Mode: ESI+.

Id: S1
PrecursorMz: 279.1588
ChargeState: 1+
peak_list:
  279.1580: 1.00  # precursor
  149.0237: 0.19  # C8H5O3+
  191.1049: 0.13
  137.0963: 0.12  # C9H13O+
  221.1153: 0.08
  261.1484: 0.08  # C16H21O3+
  233.1155: 0.07
  261.2214: 0.07
  151.1118: 0.07  # C10H15O+
  261.1118: 0.07
  123.0416: 0.06
  109.1012: 0.05  # C8H13+
  219.1379: 0.05  # C14H19O2+
  123.0808: 0.04  # C8H11O+
Ion formula C16H23O4+; adduct and structure open. Estimated probability 0.99. Observed at 2.6 min.

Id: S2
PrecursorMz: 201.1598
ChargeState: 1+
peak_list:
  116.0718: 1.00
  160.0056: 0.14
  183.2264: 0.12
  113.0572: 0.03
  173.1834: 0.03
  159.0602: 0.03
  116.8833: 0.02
No annotation. Observed at 3.1 min.

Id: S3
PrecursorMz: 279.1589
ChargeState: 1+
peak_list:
  279.1583: 1.00  # precursor
  149.0236: 0.40  # C8H5O3+
  137.0964: 0.28  # C9H13O+
  261.2221: 0.14
  261.1852: 0.13
  109.1011: 0.13  # C8H13+
  121.1013: 0.12  # C9H13+
  261.1486: 0.12  # C16H21O3+
  123.0807: 0.10  # C8H11O+
  151.1117: 0.09  # C10H15O+
  233.1538: 0.08  # C15H21O2+
  219.1740: 0.08
  123.1170: 0.08  # C9H15+
  139.1123: 0.08  # C9H15O+
C16H23O4+; most likely C16H22O4 as [M+H]+. No structure assigned. Estimated probability 0.93. Observed at 3.2 min.
Candidates for C16H22O4 [M+H]+, with the chance of each: Dibutyl phthalate, CCCCOC(=O)c1ccccc1C(=O)OCCCC (0.14); something else (0.86)

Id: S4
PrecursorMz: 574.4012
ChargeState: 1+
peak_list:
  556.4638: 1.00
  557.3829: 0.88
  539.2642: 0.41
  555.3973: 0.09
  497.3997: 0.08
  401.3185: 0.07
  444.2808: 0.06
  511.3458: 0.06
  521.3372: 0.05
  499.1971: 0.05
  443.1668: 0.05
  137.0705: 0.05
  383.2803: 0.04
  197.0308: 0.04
Not annotated. Observed at 5.5 min.

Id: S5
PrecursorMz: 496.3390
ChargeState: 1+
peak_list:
  184.0738: 1.00  # C5H15NO4P+
  104.1071: 0.47  # C5H14NO+
  496.3416: 0.27  # precursor
  478.3308: 0.13  # C24H49NO6P+
  313.2749: 0.04  # C19H37O3+
  258.1110: 0.03
  185.0774: 0.02
Lipid: LPC 16:0 (C24H50NO7P, [M+H]+). Observed at 7.6 min.

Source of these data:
Organism or sample type: Homo sapiens
Instrument: LTQ Orbitrap Velos
Study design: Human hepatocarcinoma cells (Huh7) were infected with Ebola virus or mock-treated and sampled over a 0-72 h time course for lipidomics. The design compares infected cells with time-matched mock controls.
Treatment: Ebola virus infection
Extract: chloroform/methanol lipid phase (MPLEx)
Method: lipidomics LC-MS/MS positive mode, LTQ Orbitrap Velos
Material: hepatocarcinoma cell line cells
Time: 8 h
Dataset: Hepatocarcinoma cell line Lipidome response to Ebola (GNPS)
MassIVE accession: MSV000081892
